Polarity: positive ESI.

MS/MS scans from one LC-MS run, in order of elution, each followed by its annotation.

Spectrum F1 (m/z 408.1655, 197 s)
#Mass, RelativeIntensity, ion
115.9056, 4, 
281.0809, 6, C17H13O4+
313.1072, 35, C18H17O5+ (loss of C2H9NO3)
314.1103, 5, 
355.1178, 100, C20H19O6+ (loss of 2 H2O + NH3)
356.1209, 24, 
359.7158, 5, 
373.1279, 18, C20H21O7+ (loss of H2O + NH3)
Annotation?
C20H26NO8+; most likely C20H22O8 as [M+NH4]+. No structure assigned.
Ranked candidates for C20H22O8 [M+NH4]+: COc1cc(CCC(=O)O)cc(-c2cc(CCC(=O)O)cc(OC)c2O)c1O, p=18% | not listed, p=82%

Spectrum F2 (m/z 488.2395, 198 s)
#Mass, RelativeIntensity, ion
55.9940, 7, 
70.0654, 12, C4H8N+
80.9812, 6, HO5+
83.0857, 19, C6H11+
86.0965, 10, C5H12N+
95.9975, 8, 
125.9368, 9, 
126.0916, 9, C7H12NO+
138.0916, 7, C8H12NO+
182.1288, 7, C9H16N3O+
205.0124, 7, 
211.1795, 7, 
273.1239, 25, C15H17N2O3+
275.7592, 8, 
303.1713, 7, C17H23N2O3+
333.1441, 15, C17H21N2O5+
345.1444, 100, C18H21N2O5+
346.1479, 29, 
403.0250, 8, 
469.4712, 7, 
Annotation?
Composition C25H34N3O7+; not identified further.

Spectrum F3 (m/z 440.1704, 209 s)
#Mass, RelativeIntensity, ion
105.0700, 1, 
107.0492, 26, C7H7O+
108.0526, 2, 
127.0392, 3, 
131.0495, 7, C9H7O+
133.0651, 22, C9H9O+
134.0684, 2, 
147.0442, 1, 
149.0599, 5, C9H9O2+
153.0186, 1, 
159.0439, 2, 
163.0388, 4, C9H7O3+
173.0598, 1, 
177.0548, 100, C10H9O3+
178.0582, 11, 
251.1067, 4, 
257.0808, 26, C15H13O4+
258.0842, 5, 
261.0906, 2, 
269.0813, 2, 
279.1014, 2, 
285.0758, 1, 
297.0756, 6, C17H13O5+
405.1326, 1, 
423.1438, 6, C24H23O7+ (loss of NH3)
424.1478, 2, 
What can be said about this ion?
Best ion formula, uncertain: C24H26NO7+.

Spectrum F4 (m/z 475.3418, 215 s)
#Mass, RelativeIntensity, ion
67.0545, 3, C5H7+
81.0702, 3, C6H9+
93.0699, 4, C7H9+
95.0854, 7, C7H11+
107.0856, 7, C8H11+
109.1013, 3, C8H13+
111.0807, 4, C7H11O+
119.0857, 8, C9H11+
121.1012, 5, C9H13+
127.0756, 6, C7H11O2+
131.0860, 3, C10H11+
133.1016, 5, C10H13+
135.1172, 4, C10H15+
147.1170, 6, C11H15+
149.1328, 4, C11H17+
150.0988, 3, 
159.1169, 6, C12H15+
161.1331, 5, C12H17+
173.1326, 8, C13H17+
175.1484, 6, C13H19+
185.1330, 5, C14H17+
187.1487, 5, C14H19+
199.1482, 3, C15H19+
201.1643, 5, C15H21+
237.1481, 15, C14H21O3+
241.1899, 3, 
331.1649, 7, 
475.3416, 100, C29H47O5+ (precursor)
Annotation?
Best ion formula, uncertain: C29H47O5+.

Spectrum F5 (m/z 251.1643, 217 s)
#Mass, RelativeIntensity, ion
59.0496, 12, C3H7O+
69.0702, 10, C5H9+
80.9480, 7, 
81.0700, 20, C6H9+
95.0856, 38, C7H11+
105.0700, 16, C8H9+
107.0857, 15, C8H11+
117.0702, 10, C9H9+
119.0858, 17, C9H11+
121.1013, 8, C9H13+
123.0806, 10, C8H11O+
131.0859, 12, C10H11+
137.0602, 33, C8H9O2+
145.0652, 16, 
145.1014, 16, C11H13+
151.0757, 9, C9H11O2+
153.0909, 8, C9H13O2+ (loss of C6H10O)
159.1171, 15, C12H15+ (loss of C3H8O3)
163.0755, 31, C10H11O2+ (loss of C5H12O)
173.0968, 7, C12H13O+ (loss of C3H10O2)
177.0912, 15, C11H13O2+ (loss of C4H10O)
187.1483, 39, C14H19+ (loss of CH2O2 + H2O)
191.1066, 12, C12H15O2+ (loss of C3H8O)
215.1436, 29, C15H19O+ (loss of 2 H2O)
233.1537, 100, C15H21O2+ (loss of H2O)
234.1573, 19, 
235.1330, 10, C14H19O3+ (loss of CH4)
251.1641, 87, C15H23O3+ (precursor)
Best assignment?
C15H23O3+; most likely C15H22O3 as [M+H]+. No structure assigned.

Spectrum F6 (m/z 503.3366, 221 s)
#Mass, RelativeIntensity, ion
81.0700, 6, C6H9+
93.0699, 6, C7H9+
95.0856, 11, C7H11+
105.0702, 8, C8H9+
107.0856, 13, C8H11+
109.1012, 10, C8H13+
119.0857, 17, C9H11+
121.1014, 14, C9H13+
133.1015, 14, C10H13+
135.1169, 6, C10H15+
145.1015, 10, C11H13+
147.1169, 8, C11H15+
149.0963, 5, C10H13O+
159.1169, 16, C12H15+
161.0961, 7, C11H13O+
161.1325, 10, C12H17+
173.1326, 18, C13H17+
175.1486, 9, C13H19+
185.1328, 6, C14H17+
187.1484, 13, C14H19+
201.1280, 8, C14H17O+
201.1643, 5, C15H21+
205.1589, 6, C14H21O+
219.1380, 11, C14H19O2+
229.1224, 7, C15H17O2+
247.1327, 7, C15H19O3+
265.1433, 18, C15H21O4+
503.3367, 100, C30H47O6+ (precursor)
Which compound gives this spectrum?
Composition C30H47O6+; not identified further. Class: Prenol lipids.

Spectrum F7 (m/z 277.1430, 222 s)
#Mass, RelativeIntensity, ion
55.0548, 5, C4H7+
80.9480, 7, 
93.0699, 9, C7H9+
95.0856, 5, C7H11+
129.0184, 6, C5H5O4+
139.0757, 13, C8H11O2+
149.0236, 6, C8H5O3+
151.0755, 12, C9H11O2+
157.0496, 40, C7H9O4+
165.0912, 34, C10H13O2+
177.0912, 6, C11H13O2+
185.1328, 9, C14H17+ (loss of C2H4O4)
187.1119, 7, C13H15O+ (loss of C3H6O3)
189.0914, 28, C12H13O2+ (loss of C4H8O2)
189.1276, 10, C13H17O+ (loss of C3H4O3)
203.1069, 16, C13H15O2+ (loss of C3H6O2)
203.1435, 7, C14H19O+ (loss of C2H2O3)
213.1268, 11, C15H17O+ (loss of CH2O2 + H2O)
215.1065, 29, C14H15O2+ (loss of C2H6O2)
217.1224, 20, C14H17O2+ (loss of C2H4O2)
226.0990, 9, 
231.1380, 100, C15H19O2+ (loss of CH2O2)
232.1413, 16, 
241.1221, 37, C16H17O2+ (loss of 2 H2O)
242.1261, 6, 
259.1329, 70, C16H19O3+ (loss of H2O)
260.1364, 15, 
277.1433, 23, C16H21O4+ (precursor)
What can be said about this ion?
C16H21O4+; most likely C16H20O4 as [M+H]+. No structure assigned.
Ranked candidates for C16H20O4 [M+H]+: CC1=C(C)C(=O)C(CCC2(C)CCC(=O)O2)=C(C)C1=O, p=8% | CC(=CCC1=C(C)C(=O)C(C)=C(C)C1=O)CCC(=O)O, p=8% | not listed, p=84%

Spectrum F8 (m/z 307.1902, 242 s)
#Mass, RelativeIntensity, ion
67.0545, 2, C5H7+
73.0286, 2, 
81.0700, 5, 
95.0855, 41, C7H11+
96.0887, 3, 
105.0700, 3, C8H9+
107.0856, 3, C8H11+
119.0857, 3, C9H11+
123.0806, 6, C8H11O+
133.0651, 6, C9H9O+
133.1016, 5, C10H13+
135.0807, 2, C9H11O+
135.1170, 2, C10H15+
137.0963, 5, C9H13O+
147.0806, 82, C10H11O+
147.1171, 3, C11H15+
148.0838, 9, 
149.0964, 2, C10H13O+
157.1012, 2, C12H13+
161.0960, 61, C11H13O+
162.0988, 8, 
175.1120, 21, C12H15O+
176.1152, 3, 
189.1276, 3, C13H17O+
189.1639, 4, C14H21+
217.1587, 100, C15H21O+ (loss of C3H6O3)
218.1620, 20, 
307.1902, 3, C18H27O4+ (precursor)
Best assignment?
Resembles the [M+H]+ spectrum of a known compound (CC(=CCO)C(=O)OC1CC=C2CC(=O)C(=C(C)C)CC2(C)C1C, m/z 333.2060); the precursor differs by -C2H2. Formula C18H26O4, [M+H]+. Probably C2H2 fewer; the site is not known. The formula is firmer than the structure.

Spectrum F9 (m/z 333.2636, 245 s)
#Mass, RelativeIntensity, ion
67.0546, 34, C5H7+
69.0702, 17, C5H9+
71.0858, 8, C5H11+
81.0700, 55, C6H9+
83.0857, 11, C6H11+
85.1013, 20, C6H13+
93.0699, 18, C7H9+
95.0856, 55, C7H11+
97.0648, 12, C6H9O+
97.1013, 8, C7H13+
107.0857, 10, C8H11+
109.1013, 28, C8H13+
113.0962, 21, C7H13O+
121.1014, 23, C9H13+
123.1171, 21, C9H15+
133.1014, 12, C10H13+
135.1171, 14, C10H15+
137.1328, 14, C10H17+
147.1169, 10, C11H15+
149.1327, 14, C11H17+
151.1118, 7, C10H15O+
159.1169, 9, C12H15+
173.1328, 9, C13H17+
243.2103, 7, C18H27+ (loss of H10O5)
261.2210, 18, C18H29O+ (loss of H8O4)
279.2320, 100, C18H31O2+ (loss of 3 H2O)
280.2355, 24, 
297.2429, 8, C18H33O3+ (loss of 2 H2O)
Best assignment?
C18H37O5+; most likely C18H36O5 as [M+H]+. No structure assigned.
Ranked candidates for C18H36O5 [M+H]+: CCCCCC(O)C(O)CC(O)CCCCCCCCC(=O)O (in silico), p=5% | 9,10,13-trihydroxystearic acid, CCCCCC(O)CCC(O)C(O)CCCCCCCC(=O)O, p=4% | 9,12,13-trihydroxyoctadecanoic acid, CCCCCC(O)C(O)CCC(O)CCCCCCCC(=O)O (in silico), p=3% | not listed, p=88%

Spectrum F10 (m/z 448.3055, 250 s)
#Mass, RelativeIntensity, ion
76.0395, 9, C2H6NO2+
81.0700, 10, C6H9+
95.0855, 9, C7H11+
109.1013, 9, C8H13+
119.0858, 7, C9H11+
121.1014, 8, C9H13+
135.1171, 8, C10H15+
145.1014, 45, C11H13+
147.1171, 8, C11H15+
149.1327, 19, C11H17+
161.1323, 8, C12H17+
199.1483, 9, C15H19+
201.1640, 12, C15H21+
209.1329, 7, C16H17+
213.1640, 6, C16H21+
215.1794, 9, C16H23+
245.1538, 6, C16H21O2+
309.2576, 100, C23H33+
310.2610, 24, 
319.2419, 8, C24H31+
337.2528, 27, C24H33O+
355.2630, 54, C24H35O2+ (loss of C2H7NO3)
356.2665, 16, 
373.2744, 13, C24H37O3+ (loss of C2H5NO2)
412.2838, 7, C26H38NO3+ (loss of 2 H2O)
430.2955, 20, C26H40NO4+ (loss of H2O)
431.2987, 6, 
448.3062, 26, C26H42NO5+ (precursor)
Annotation?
Composition C26H42NO5+; not identified further. Class: Steroids and steroid derivatives.

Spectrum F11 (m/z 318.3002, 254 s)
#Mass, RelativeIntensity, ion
67.0546, 3, C5H7+
69.0702, 3, C5H9+
81.0700, 5, C6H9+
88.0757, 7, C4H10NO+
93.0700, 4, C7H9+
95.0855, 7, C7H11+
97.0648, 8, C6H9O+
99.0441, 4, C5H7O2+
101.0599, 3, C5H9O2+
102.0913, 5, C5H12NO+
107.0857, 4, C8H11+
109.1014, 4, C8H13+
111.0807, 3, C7H11O+
113.0597, 4, C6H9O2+
119.0858, 4, C9H11+
121.1013, 3, C9H13+
123.0806, 3, C8H11O+
131.0859, 3, 
133.1015, 4, C10H13+
135.1171, 4, C10H15+
159.1168, 3, 
166.0863, 3, 
194.1181, 8, 
256.2635, 45, C16H34NO+ (loss of C2H6O2)
257.2669, 8, 
300.2905, 3, C18H38NO2+ (loss of H2O)
301.2159, 8, 
318.3003, 100, C18H40NO3+ (precursor)
Which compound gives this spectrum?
Best ion formula, uncertain: C18H40NO3+.

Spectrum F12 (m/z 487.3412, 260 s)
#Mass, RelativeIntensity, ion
52.9569, 5, 
81.0702, 9, C6H9+
87.9337, 6, 
90.9764, 6, 
91.8885, 11, 
95.0856, 12, C7H11+
107.0857, 18, C8H11+
109.1014, 19, C8H13+
111.0808, 6, C7H11O+
113.0599, 7, C6H9O2+
119.0854, 15, C9H11+
133.1020, 12, C10H13+
135.1169, 13, C10H15+
147.1173, 8, C11H15+
161.1323, 9, C12H17+
183.9361, 6, 
189.1637, 16, C14H21+
199.1490, 7, C15H19+
250.0019, 6, 
265.1437, 11, C15H21O4+
487.3419, 100, C30H47O5+ (precursor)
Identity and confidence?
Composition C30H47O5+; not identified further.

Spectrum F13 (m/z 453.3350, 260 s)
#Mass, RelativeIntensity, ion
69.0701, 15, C5H9+
93.0700, 17, C7H9+
95.0855, 44, C7H11+
105.0700, 29, C8H9+
107.0855, 31, C8H11+
109.1013, 34, C8H13+
119.0857, 37, C9H11+
121.1013, 39, C9H13+
123.1170, 19, C9H15+
133.1014, 38, C10H13+
145.1014, 32, C11H13+
147.1171, 84, C11H15+
149.1326, 20, C11H17+
159.1169, 50, C12H15+
161.1326, 27, C12H17+
163.1478, 15, C12H19+
173.1325, 45, C13H17+
175.1483, 100, C13H19+
176.1515, 27, 
187.1485, 31, C14H19+
189.1642, 17, C14H21+
201.1640, 53, C15H21+
203.1798, 18, C15H23+
215.1793, 52, C16H23+
216.1826, 16, 
219.1380, 30, C14H19O2+
237.1483, 21, C14H21O3+
453.3364, 38, C30H45O3+ (precursor)
What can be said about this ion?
Composition C30H45O3+; not identified further.

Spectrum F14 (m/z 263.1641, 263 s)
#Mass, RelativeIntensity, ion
80.9481, 1, 
81.0700, 3, 
85.0649, 3, 
93.0699, 1, 
109.0648, 2, 
121.1012, 2, 
127.0756, 8, C7H11O2+
128.9536, 4, 
137.0966, 4, 
149.0963, 100, C10H13O+
150.0995, 11, 
201.1275, 4, 
203.1435, 1, 
227.1431, 2, 
245.1536, 11, C16H21O2+ (loss of H2O)
246.1572, 2, 
263.1629, 2, C16H23O3+ (precursor)
Which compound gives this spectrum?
Composition C16H23O3+; not identified further.

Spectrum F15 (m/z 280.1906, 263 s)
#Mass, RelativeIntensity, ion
67.0546, 1, 
81.0701, 2, 
85.0649, 2, 
95.0855, 1, 
109.0650, 1, 
121.1014, 1, 
127.0756, 8, C7H11O2+
137.0965, 6, C9H13O+
149.0235, 1, 
149.0963, 100, C10H13O+
150.0996, 10, 
201.1281, 3, 
203.1432, 2, 
225.1023, 2, 
227.1431, 2, 
239.1176, 1, 
245.1537, 35, C16H21O2+ (loss of H2O + NH3)
246.1569, 7, 
263.1643, 4, 
Best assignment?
Composition C16H26NO3+; not identified further.

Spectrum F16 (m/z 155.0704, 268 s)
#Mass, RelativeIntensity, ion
58.0656, 1, 
65.0389, 2, 
67.0546, 7, C5H7+ (loss of C3H4O3)
71.0494, 6, C4H7O+ (loss of C4H4O2)
72.9374, 5, 
79.0545, 2, 
81.0336, 4, C5H5O+ (loss of C3H6O2)
90.9476, 2, 
95.0492, 100, C6H7O+ (loss of C2H4O2)
95.0855, 3, 
96.0525, 6, 
96.0570, 3, 
97.0285, 2, 
97.0648, 13, C6H9O+ (loss of C2H2O2)
109.1014, 2, 
111.0442, 2, 
112.0522, 3, 
113.1076, 5, 
113.9639, 12, 
123.0443, 3, 
124.0523, 2, 
125.0599, 10, C7H9O2+ (loss of CH2O)
127.0756, 21, C7H11O2+ (loss of CO)
128.0788, 1, 
131.9513, 1, 
131.9746, 3, 
149.9617, 2, 
155.0704, 27, C8H11O3+ (precursor)
What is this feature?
Composition C8H11O3+; not identified further.

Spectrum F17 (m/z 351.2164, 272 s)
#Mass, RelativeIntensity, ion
67.0546, 15, C5H7+
71.0858, 16, C5H11+
79.0544, 13, C6H7+
80.9481, 10, 
81.0700, 23, C6H9+
90.9765, 22, 
93.0699, 17, C7H9+
95.0857, 24, C7H11+
107.0856, 15, C8H11+
119.0857, 24, C9H11+
121.0650, 18, C8H9O+
121.1014, 14, C9H13+
135.1172, 12, C10H15+
145.0650, 11, C10H9O+
145.1015, 16, C11H13+
157.1012, 10, C12H13+
159.0806, 10, C11H11O+
159.1170, 13, C12H15+
163.0755, 38, C10H11O2+
175.1120, 49, C12H15O+
177.0914, 14, C11H13O2+
177.1277, 15, C12H17O+
187.1486, 11, C14H19+
215.1428, 32, C15H19O+
233.1536, 100, C15H21O2+
234.1573, 18, 
333.2057, 12, C20H29O4+ (loss of H2O)
351.2145, 26, C20H31O5+ (precursor)
What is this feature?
Composition C20H31O5+; not identified further.

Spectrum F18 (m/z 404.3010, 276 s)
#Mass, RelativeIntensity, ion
67.0546, 67, C5H7+
69.0702, 21, C5H9+
71.0858, 25, C5H11+
79.0544, 24, C6H7+
81.0337, 25, C5H5O+
81.0700, 58, C6H9+
83.0856, 26, C6H11+
93.0699, 45, C7H9+
95.0856, 41, C7H11+
97.0649, 22, C6H9O+
97.1013, 21, C7H13+
99.0804, 23, C6H11O+
107.0858, 22, C8H11+
109.1014, 75, C8H13+
111.0807, 17, C7H11O+
119.0858, 17, C9H11+
121.1015, 23, C9H13+
125.0962, 21, C8H13O+
135.1171, 20, C10H15+
149.1327, 31, C11H17+
155.1070, 26, C9H15O2+
159.1168, 26, C12H15+
173.1176, 39, C9H17O3+
227.1281, 21, 
229.1434, 100, C12H21O4+
269.1746, 47, 
277.2164, 36, C18H29O2+
351.2529, 33, C21H35O4+ (loss of 2 H2O + NH3)
What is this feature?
C21H42NO6+; most likely C21H38O6 as [M+NH4]+. No structure assigned.

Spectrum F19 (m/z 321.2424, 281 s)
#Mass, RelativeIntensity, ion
67.0546, 28, C5H7+
71.0858, 20, C5H11+
81.0700, 70, C6H9+
93.0699, 33, C7H9+
95.0856, 89, C7H11+
97.1013, 33, C7H13+
99.0805, 24, C6H11O+
105.0701, 35, C8H9+
107.0856, 45, C8H11+
109.1013, 66, C8H13+
119.0857, 44, C9H11+
121.1013, 73, C9H13+
123.1169, 33, C9H15+
133.1015, 52, C10H13+
135.1170, 53, C10H15+
147.1172, 28, C11H15+
149.1324, 21, C11H17+
151.1115, 18, C10H15O+
159.1170, 20, C12H15+
161.1324, 27, C12H17+
175.1483, 18, C13H19+
189.1641, 21, C14H21+
191.1797, 49, C14H23+
229.1951, 22, C17H25+ (loss of C3H8O3)
277.2164, 24, C18H29O2+ (loss of C2H4O)
285.2209, 23, C20H29O+ (loss of 2 H2O)
303.2319, 100, C20H31O2+ (loss of H2O)
304.2351, 23, 
Best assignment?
C20H33O3+; most likely C20H32O3 as [M+H]+. No structure assigned.

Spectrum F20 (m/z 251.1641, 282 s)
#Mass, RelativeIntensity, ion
59.0496, 9, C3H7O+
69.0702, 14, C5H9+
80.9480, 13, 
81.0701, 11, C6H9+
95.0856, 17, C7H11+
102.8651, 6, 
105.0698, 6, C8H9+
107.0856, 12, C8H11+
109.1014, 11, C8H13+
119.0858, 21, C9H11+
121.1014, 7, C9H13+
123.0806, 6, C8H11O+
133.1014, 10, C10H13+
145.1015, 9, C11H13+
149.0967, 7, C10H13O+
151.0756, 7, C9H11O2+
159.1172, 8, C12H15+ (loss of C3H8O3)
161.1327, 7, C12H17+ (loss of C3H6O3)
163.0753, 12, C10H11O2+ (loss of C5H12O)
165.0916, 10, C10H13O2+ (loss of C5H10O)
177.0909, 7, C11H13O2+ (loss of C4H10O)
187.1483, 15, C14H19+ (loss of CH2O2 + H2O)
191.1069, 9, C12H15O2+ (loss of C3H8O)
205.1588, 11, C14H21O+ (loss of CH2O2)
215.1431, 19, C15H19O+ (loss of 2 H2O)
233.1537, 100, C15H21O2+ (loss of H2O)
234.1570, 23, 
251.1642, 13, C15H23O3+ (precursor)
What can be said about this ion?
C15H23O3+; most likely C15H22O3 as [M+H]+. No structure assigned.

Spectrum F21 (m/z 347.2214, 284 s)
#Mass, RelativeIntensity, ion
69.0702, 6, C5H9+
81.0700, 9, C6H9+
93.0699, 7, C7H9+
95.0855, 7, C7H11+
107.0856, 8, C8H11+
135.1171, 6, C10H15+
149.0963, 12, C10H13O+
159.1168, 8, C12H15+
165.0911, 100, C10H13O2+
166.0944, 10, 
173.0599, 6, C11H9O2+
175.1120, 7, C12H15O+
177.0912, 12, C11H13O2+
177.1276, 11, C12H17O+
189.0913, 8, C12H13O2+
191.1070, 9, C12H15O2+
199.1122, 8, C14H15O+
203.1071, 52, C13H15O2+
204.1103, 7, 
205.1225, 15, C13H17O2+
217.1223, 11, C14H17O2+
229.1222, 42, C15H17O2+
230.1256, 8, 
231.1381, 6, C15H19O2+
311.2005, 17, C21H27O2+ (loss of 2 H2O)
329.2112, 28, C21H29O3+ (loss of H2O)
330.2146, 7, 
347.2216, 19, C21H31O4+ (precursor)
What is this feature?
C21H31O4+; most likely C21H30O4 as [M+H]+. No structure assigned.
Ranked candidates for C21H30O4 [M+H]+: Cc1c(C)c2c(c(C)c1O)C=CC(C)(CCCC(C)CCC(=O)O)O2 (in silico), p=13% | not listed, p=87%

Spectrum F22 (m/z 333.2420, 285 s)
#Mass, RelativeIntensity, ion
67.0546, 17, C5H7+
71.0858, 100, C5H11+
81.0336, 29, C5H5O+
81.0700, 28, C6H9+
83.0857, 12, C6H11+
93.0701, 12, C7H9+
95.0492, 13, C6H7O+
95.0856, 16, C7H11+
97.0650, 11, C6H9O+
99.0805, 71, C6H11O+
109.0651, 11, C7H9O+
109.1012, 28, C8H13+
119.0856, 17, C9H11+
121.0650, 17, C8H9O+
123.1173, 11, C9H15+
128.9540, 12, 
131.0860, 17, C10H11+
133.1018, 14, C10H13+
139.1125, 10, C9H15O+
145.0653, 12, C10H9O+
145.1014, 10, C11H13+
159.0808, 12, C11H11O+
175.1123, 11, C12H15O+
215.1431, 33, C15H19O+
217.1591, 14, C15H21O+
219.1378, 36, C14H19O2+
233.1532, 25, C15H21O2+
333.2418, 16, C21H33O3+ (precursor)
Best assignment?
Composition C21H33O3+; not identified further.
